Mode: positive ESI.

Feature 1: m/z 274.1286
peak 82.0659 214
peak 83.0497 857 = C5H7O+
peak 99.0442 248
peak 100.0761 2045 = C5H10NO+
peak 101.0601 560 = C5H9O2+
peak 110.0604 244
peak 111.0444 10000 = C6H7O2+
peak 114.0916 284
peak 128.0708 5259 = C6H10NO2+
peak 129.0548 939 = C6H9O3+
peak 146.0813 826 = C6H12NO3+
peak 158.0811 306
peak 210.1127 328
peak 228.1236 504 = C11H18NO4+
peak 238.1074 1351 = C12H16NO4+
peak 256.1182 556 = C12H18NO5+
Assignment: Likely formula C12H19NO6 ([M+H]+, ion C12H20NO6+). Eluted at 126 s.

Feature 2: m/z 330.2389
peak 57.0706 584 = C4H9+
peak 74.0970 10000 = C4H12N+
peak 96.0813 220
peak 114.0917 1028 = C6H12NO+
peak 222.1128 755
peak 239.1398 518
peak 240.1234 349
peak 257.1497 618 = C12H21N2O4+
Assignment: The ion is C16H32N3O4+. Eluted at 126 s.

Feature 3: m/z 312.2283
peak 69.0706 275 = C5H9+
peak 74.0970 224 = C4H12N+
peak 78.0544 93 = C2H8NO2+
peak 79.0547 104 = C6H7+
peak 86.0606 2115 = C4H8NO+
peak 87.0447 181 = C4H7O2+
peak 96.0812 1517 = C6H10N+
peak 97.0651 63
peak 104.0710 564 = C4H10NO2+
peak 113.1074 168 = C6H13N2+
peak 114.0917 213 = C6H12NO+
peak 133.1018 61
peak 177.0913 99
peak 192.1017 63
peak 199.1439 84
peak 200.1282 1073 = C10H18NO3+
peak 205.0862 61
peak 206.0829 64
peak 209.1648 73
peak 220.0960 125
peak 227.1748 146
peak 248.0901 160
peak 266.1029 155
peak 276.0873 96
peak 294.0966 316
peak 294.1348 97
peak 294.2153 83
peak 312.2278 10000 = C16H30N3O3+ (precursor)
Assignment: The ion is C16H30N3O3+. Eluted at 126 s.

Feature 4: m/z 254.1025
peak 69.0706 1572 = C5H9+
peak 72.0450 2581 = C3H6NO+
peak 79.0548 869 = C6H7+
peak 84.0813 702 = C5H10N+
peak 85.0290 2353 = C4H5O2+
peak 96.0813 9318 = C6H10N+
peak 113.0236 778 = C5H5O3+
peak 113.1080 681
peak 114.0917 10000 = C6H12NO+
peak 140.0350 776 = C6H6NO3+
peak 142.1228 7315
peak 162.0918 727 = C10H12NO+
peak 166.0863 2934 = C9H12NO2+
peak 176.0709 1115 = C10H10NO2+
peak 180.1020 1104 = C10H14NO2+
peak 190.0868 1319 = C11H12NO2+
peak 191.0697 687
peak 192.0659 998 = C10H10NO3+
peak 194.0825 729 = C10H12NO3+
peak 208.0970 2635 = C11H14NO3+
peak 208.1813 1057
peak 218.0811 970 = C12H12NO3+
peak 222.0762 1218 = C11H12NO4+
peak 226.1075 9332 = C11H16NO4+
peak 227.1755 1197
peak 236.0917 4185 = C12H14NO4+
peak 236.1292 737
peak 254.1034 4925 = C12H16NO5+ (precursor)
Assignment: The ion is C12H16NO5+. Eluted at 128 s.

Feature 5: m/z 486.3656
peak 54.0392 374
peak 69.0704 291 = C5H9+
peak 74.0970 846 = C4H12N+
peak 84.0814 1016 = C5H10N+
peak 85.0653 408 = C5H9O+
peak 96.0813 920 = C6H10N+
peak 102.0915 394 = C5H12NO+
peak 113.1077 426 = C6H13N2+
peak 114.0917 3794 = C6H12NO+
peak 130.0865 901 = C6H12NO2+
peak 131.1181 500 = C6H15N2O+
peak 147.1127 869 = C6H15N2O2+
peak 198.1496 587 = C11H20NO2+
peak 209.1647 801
peak 225.1598 381 = C12H21N2O2+
peak 227.1756 1567 = C12H23N2O2+
peak 242.1870 298 = C12H24N3O2+
peak 243.1703 1675 = C12H23N2O3+
peak 244.2016 411
peak 260.1970 1619 = C12H26N3O3+
peak 322.2495 278 = C18H32N3O2+
peak 338.2440 292
peak 355.2711 376 = C18H35N4O3+
peak 356.2547 1120 = C18H34N3O4+
peak 373.2808 2529
peak 468.3549 790 = C24H46N5O4+
peak 469.3381 829
peak 486.3651 10000 = C24H48N5O5+ (precursor)
Assignment: Likely formula C24H47N5O5 ([M+H]+, ion C24H48N5O5+). Eluted at 128 s.

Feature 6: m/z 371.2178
peak 69.0705 2131 = C5H9+
peak 74.0971 1886 = C4H12N+
peak 83.0496 826 = C5H7O+
peak 84.0814 914 = C5H10N+
peak 95.0498 1825 = C6H7O+
peak 96.0812 2399 = C6H10N+
peak 101.0603 1190 = C5H9O2+
peak 111.0442 1344 = C6H7O2+
peak 111.0920 646 = C6H11N2+
peak 112.0761 7578 = C6H10NO+
peak 114.0917 10000 = C6H12NO+
peak 115.0758 570 = C6H11O2+
peak 128.0714 511 = C6H10NO2+
peak 132.1021 8691 = C6H14NO2+
peak 159.0809 527 = C11H11O+
peak 173.0959 684 = C12H13O+
peak 196.1332 2739 = C11H18NO2+
peak 208.1334 4995 = C12H18NO2+
peak 217.0854 550
peak 222.1122 534
peak 225.1599 7251 = C12H21N2O2+
peak 226.1443 2993 = C12H20NO3+
peak 227.1755 1697 = C12H23N2O2+
peak 243.1703 5605 = C12H23N2O3+
peak 261.0763 522
peak 271.0969 514
peak 289.1085 518
peak 353.2066 835
Assignment: Likely formula C18H30N2O6 ([M+H]+, ion C18H31N2O6+). Eluted at 133 s.

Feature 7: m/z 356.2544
peak 69.0705 737 = C5H9+
peak 70.0658 1044 = C4H8N+
peak 74.0970 922 = C4H12N+
peak 84.0813 648 = C5H10N+
peak 96.0813 2192 = C6H10N+
peak 98.0605 857 = C5H8NO+
peak 100.0763 460 = C5H10NO+
peak 102.0917 363
peak 111.0443 376
peak 112.0762 537 = C6H10NO+
peak 114.0917 10000 = C6H12NO+
peak 116.0709 581 = C5H10NO2+
peak 128.0708 1281 = C6H10NO2+
peak 131.1180 721 = C6H15N2O+
peak 148.0972 390
peak 198.1490 358
peak 208.1330 456 = C12H18NO2+
peak 209.1650 379
peak 212.1281 1040 = C11H18NO3+
peak 224.1287 435 = C12H18NO3+
peak 225.1601 517 = C12H21N2O2+
peak 227.1754 1342 = C12H23N2O2+
peak 228.1598 357
peak 241.1550 566 = C12H21N2O3+
peak 244.2014 392
peak 310.2487 711
peak 338.2448 692 = C18H32N3O3+
peak 356.2553 4768 = C18H34N3O4+ (precursor)
Assignment: The ion is C18H34N3O4+. Eluted at 133 s.

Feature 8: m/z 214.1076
peak 55.0550 337
peak 67.0549 567 = C5H7+
peak 69.0705 2935 = C5H9+
peak 72.0450 374
peak 73.0654 286
peak 79.0549 440 = C6H7+
peak 83.0863 339
peak 84.0448 443 = C4H6NO+
peak 84.0814 887 = C5H10N+
peak 85.0654 1075 = C5H9O+
peak 86.0606 564 = C4H8NO+
peak 96.0813 1085 = C6H10N+
peak 97.0652 1092 = C6H9O+
peak 100.0398 8940 = C4H6NO2+
peak 102.0919 458 = C5H12NO+
peak 112.0396 670 = C5H6NO2+
peak 114.0917 10000 = C6H12NO+
peak 115.0758 405 = C6H11O2+
peak 132.1018 477 = C6H14NO2+
peak 141.0006 212
peak 168.1021 2690 = C9H14NO2+
peak 196.0970 1053 = C10H14NO3+
peak 196.1319 291
peak 214.1065 1040 = C10H16NO4+ (precursor)
Assignment: The ion is C10H16NO4+. Eluted at 135 s.

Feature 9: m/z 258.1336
peak 55.0550 324
peak 67.0549 1036 = C5H7+
peak 69.0706 536 = C5H9+
peak 71.0498 2605 = C4H7O+
peak 82.0657 285
peak 83.0498 579 = C5H7O+
peak 84.0813 370
peak 94.0657 658 = C6H8N+
peak 95.0497 2920 = C6H7O+
peak 96.0813 284
peak 100.0761 1744 = C5H10NO+
peak 101.0602 1145 = C5H9O2+
peak 110.0604 539 = C6H8NO+
peak 111.0444 3054 = C6H7O2+
peak 112.0760 10000 = C6H10NO+
peak 113.0601 2284 = C6H9O2+
peak 114.0917 3472 = C6H12NO+
peak 128.0708 2239 = C6H10NO2+
peak 129.0548 924 = C6H9O3+
peak 130.0865 2734 = C6H12NO2+
peak 140.0707 2285 = C7H10NO2+
peak 176.1070 453 = C11H14NO+
peak 194.1178 2419 = C11H16NO2+
peak 204.1022 1001 = C12H14NO2+
peak 212.1282 3921 = C11H18NO3+
peak 222.1126 4014 = C12H16NO3+
peak 240.1230 9819 = C12H18NO4+
peak 258.1316 1140 = C12H20NO5+ (precursor)
Assignment: The ion is C12H20NO5+. Eluted at 136 s.

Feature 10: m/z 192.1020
peak 55.0186 208
peak 69.0705 10000 = C5H9+
peak 96.0449 5156 = C5H6NO+
peak 97.0652 401 = C6H9O+
peak 164.1070 2700 = C10H14NO+
peak 192.1019 7046 = C11H14NO2+ (precursor)
Assignment: The ion is C11H14NO2+. Eluted at 139 s.

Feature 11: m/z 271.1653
peak 69.0706 529 = C5H9+
peak 71.0498 540 = C4H7O+
peak 79.0549 373
peak 95.0495 249
peak 96.0813 1378 = C6H10N+
peak 97.0653 280
peak 112.0761 3301 = C6H10NO+
peak 113.0601 912 = C6H9O2+
peak 114.0917 10000 = C6H12NO+
peak 126.0916 207
peak 130.0865 6748 = C6H12NO2+
peak 142.0865 4473 = C7H12NO2+
peak 160.0972 1013 = C7H14NO3+
peak 208.1335 201
peak 225.1603 240
peak 226.1440 2161 = C12H20NO3+
peak 243.1703 2079 = C12H23N2O3+
peak 253.1542 769
peak 271.1662 3027 = C13H23N2O4+ (precursor)
Assignment: The ion is C13H23N2O4+. Eluted at 139 s.

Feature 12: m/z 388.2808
peak 69.0705 922 = C5H9+
peak 70.0657 1337 = C4H8N+
peak 71.0497 1009 = C4H7O+
peak 74.0971 3296 = C4H12N+
peak 95.0496 964 = C6H7O+
peak 96.0812 2610 = C6H10N+
peak 97.0649 780 = C6H9O+
peak 98.0605 794 = C5H8NO+
peak 104.1074 2061 = C5H14NO+
peak 112.0759 5210 = C6H10NO+
peak 114.0916 6880 = C6H12NO+
peak 130.0861 1696 = C6H12NO2+
peak 131.0706 905 = C6H11O3+
peak 132.1018 3530 = C6H14NO2+
peak 148.0969 1007 = C6H14NO3+
peak 182.1537 1212 = C11H20NO+
peak 208.1333 1324 = C12H18NO2+
peak 220.1448 891
peak 225.1595 2859
peak 226.1440 4204 = C12H20NO3+
peak 227.1757 1305 = C12H23N2O2+
peak 243.1703 3066 = C12H23N2O3+
peak 244.1542 10000 = C12H22NO4+
peak 261.1800 1197
peak 338.2414 900
peak 356.2542 2549
peak 370.1781 915
peak 371.2155 816
Assignment: The ion is C19H38N3O5+. Eluted at 141 s.

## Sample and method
Source given for the study: environmental samples
MS platform: Q Exactive HF
Preparation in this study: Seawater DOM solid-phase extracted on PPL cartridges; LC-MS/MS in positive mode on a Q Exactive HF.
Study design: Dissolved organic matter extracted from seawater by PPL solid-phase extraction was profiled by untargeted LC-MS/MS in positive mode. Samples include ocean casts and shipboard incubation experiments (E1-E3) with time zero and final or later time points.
Sample metadata: setting: incubation experiment E1; method: LC-MS/MS positive mode, Q Exactive HF; extract: PPL solid-phase extraction; material: seawater dissolved organic matter
Study: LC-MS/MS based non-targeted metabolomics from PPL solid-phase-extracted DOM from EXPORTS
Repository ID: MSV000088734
